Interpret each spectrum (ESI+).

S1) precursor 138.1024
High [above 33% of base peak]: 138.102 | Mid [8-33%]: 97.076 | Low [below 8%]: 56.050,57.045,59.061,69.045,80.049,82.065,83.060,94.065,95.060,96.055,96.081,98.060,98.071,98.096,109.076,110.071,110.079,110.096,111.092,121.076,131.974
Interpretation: Composition C7H12N3+; not identified further. Estimated probability 1.00. Eluted at 12.8 min.
Assigned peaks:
- 138.102 C7H12N3+ precursor
- 121.076 C7H9N2+ loss of NH3
- 111.092 C6H11N2+ loss of HCN
- 110.071 C5H8N3+ loss of C2H4
- 109.076 C6H9N2+ loss of CH3N
- 98.096 C6H12N+ loss of CN2
- 98.071 C4H8N3+ loss of C3H4
- 97.076 C5H9N2+ loss of C2H3N
- 96.081 C6H10N+ loss of CH2N2
- 96.055 C4H6N3+ loss of C3H6
- 95.060 C5H7N2+ loss of C2H5N
- 94.065 C6H8N+ loss of CH4N2
- 83.060 C4H7N2+ loss of C3H5N
- 82.065 C5H8N+ loss of C2H4N2
- 80.049 C5H6N+ loss of C2H6N2
- 69.045 C3H5N2+ loss of C4H7N
- 59.061 C2H7N2+ loss of C5H5N
- 57.045 C2H5N2+ loss of C5H7N
- 56.050 C3H6N+ loss of C4H6N2

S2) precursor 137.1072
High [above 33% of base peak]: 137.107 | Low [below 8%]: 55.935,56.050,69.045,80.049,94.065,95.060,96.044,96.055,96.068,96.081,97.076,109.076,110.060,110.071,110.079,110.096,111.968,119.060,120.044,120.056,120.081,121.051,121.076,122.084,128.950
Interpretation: Composition C8H13N2+; not identified further. Estimated probability 1.00. Eluted at 12.9 min.
Assigned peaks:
- 137.107 C8H13N2+ precursor
- 122.084 C7H10N2+•
- 121.076 C7H9N2+ loss of CH4
- 120.081 C8H10N+ loss of NH3
- 110.096 C7H12N+ loss of HCN
- 109.076 C6H9N2+ loss of C2H4
- 97.076 C5H9N2+ loss of C3H4
- 96.081 C6H10N+ loss of C2H3N
- 95.060 C5H7N2+ loss of C3H6
- 94.065 C6H8N+ loss of C2H5N
- 80.049 C5H6N+ loss of C3H7N
- 69.045 C3H5N2+ loss of C5H8
- 56.050 C3H6N+ loss of C5H7N

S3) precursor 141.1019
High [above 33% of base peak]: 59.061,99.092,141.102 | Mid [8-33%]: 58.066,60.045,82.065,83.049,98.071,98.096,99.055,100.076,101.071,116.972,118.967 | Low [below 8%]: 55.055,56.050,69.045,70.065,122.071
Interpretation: Likely formula C7H12N2O ([M+H]+, ion C7H13N2O+). Estimated probability 0.92. Eluted at 12.8 min.
Assigned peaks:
- 141.102 C7H13N2O+ precursor
- 101.071 C4H9N2O+ loss of C3H4
- 100.076 C5H10NO+ loss of C2H3N
- 99.092 C5H11N2+ loss of C2H2O
- 99.055 C4H7N2O+ loss of C3H6
- 98.096 C6H12N+ loss of HNCO
- 83.049 C5H7O+ loss of C2H6N2
- 82.065 C5H8N+ loss of C2H5NO
- 70.065 C4H8N+ loss of C3H5NO
- 69.045 C3H5N2+ loss of C4H8O
- 60.045 C2H6NO+ loss of C5H7N
- 59.061 C2H7N2+ loss of C5H6O
- 58.066 C3H8N+ loss of C4H5NO
- 56.050 C3H6N+ loss of C4H7NO
- 55.055 C4H7+ loss of C3H6N2O
Candidates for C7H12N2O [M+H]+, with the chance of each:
- 4-ethyl-2-methyl-4,5-dihydro-1H-pyrimidin-6-one, CCC1CC(=O)NC(C)=N1 (0.13)
- something else (0.87)

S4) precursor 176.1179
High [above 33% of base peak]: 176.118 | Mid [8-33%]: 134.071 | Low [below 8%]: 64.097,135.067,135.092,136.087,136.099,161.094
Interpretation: Composition C10H14N3+; not identified further. Estimated probability 0.99. Eluted at 12.5 min.
Assigned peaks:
- 176.118 C10H14N3+ precursor
- 161.094 C9H11N3+•
- 136.099 C8H12N2+•
- 136.087 C7H10N3+ loss of C3H4
- 135.092 C8H11N2+ loss of C2H3N
- 134.071 C7H8N3+ loss of C3H6

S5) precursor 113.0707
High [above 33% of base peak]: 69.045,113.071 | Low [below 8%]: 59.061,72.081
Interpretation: Likely formula C5H8N2O ([M+H]+, ion C5H9N2O+). Class: Azoles. Estimated probability 0.95. Eluted at 12.6 min.
Assigned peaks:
- 113.071 C5H9N2O+ precursor
- 69.045 C3H5N2+ loss of C2H4O
- 59.061 C2H7N2+ loss of C3H2O
Candidates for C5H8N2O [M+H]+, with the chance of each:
- OCCn1ccnc1 (0.34)
- something else (0.66)

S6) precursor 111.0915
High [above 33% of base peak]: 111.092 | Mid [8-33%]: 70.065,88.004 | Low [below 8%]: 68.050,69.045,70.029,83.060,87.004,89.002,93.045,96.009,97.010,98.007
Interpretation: Composition C6H11N2+; not identified further. Estimated probability 1.00. Eluted at 12.1 min.
Assigned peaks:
- 111.092 C6H11N2+ precursor
- 83.060 C4H7N2+ loss of C2H4
- 70.065 C4H8N+ loss of C2H3N
- 69.045 C3H5N2+ loss of C3H6
- 68.050 C4H6N+ loss of C2H5N

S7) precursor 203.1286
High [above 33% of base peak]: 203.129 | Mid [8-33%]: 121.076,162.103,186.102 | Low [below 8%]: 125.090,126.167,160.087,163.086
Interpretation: Composition C11H15N4+; not identified further. Estimated probability 0.98. Eluted at 12.7 min.
Assigned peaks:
- 203.129 C11H15N4+ precursor
- 186.102 C11H12N3+ loss of NH3
- 162.103 C9H12N3+ loss of C2H3N
- 160.087 C9H10N3+ loss of C2H5N
- 121.076 C7H9N2+ loss of C4H6N2

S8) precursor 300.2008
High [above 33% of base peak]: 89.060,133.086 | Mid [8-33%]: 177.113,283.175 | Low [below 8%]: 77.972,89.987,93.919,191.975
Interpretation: [M+NH4]+ of C12H26O7: Hexaethylene glycol, OCCOCCOCCOCCOCCOCCO, or an isomer much like it. Class: Organooxygen compounds. Estimated probability 0.93. Eluted at 12.8 min.
Assigned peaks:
- 283.175 C12H27O7+ loss of NH3
- 133.086 C6H13O3+ loss of C6H17NO4
- 89.060 C4H9O2+
Candidates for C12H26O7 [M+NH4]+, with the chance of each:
- Hexaethylene glycol, OCCOCCOCCOCCOCCOCCO (0.46)
- something else (0.54)

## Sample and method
Source: Homo sapiens
Mass spectrometer: Q Exactive
Study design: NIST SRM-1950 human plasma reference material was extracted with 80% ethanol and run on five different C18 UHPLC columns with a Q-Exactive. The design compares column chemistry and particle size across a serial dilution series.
This injection: method: Kinetex 1.3 um C18; material: serum (NIST SRM 1950); dose: dilution factor 25; extract: 80% ethanol
Title: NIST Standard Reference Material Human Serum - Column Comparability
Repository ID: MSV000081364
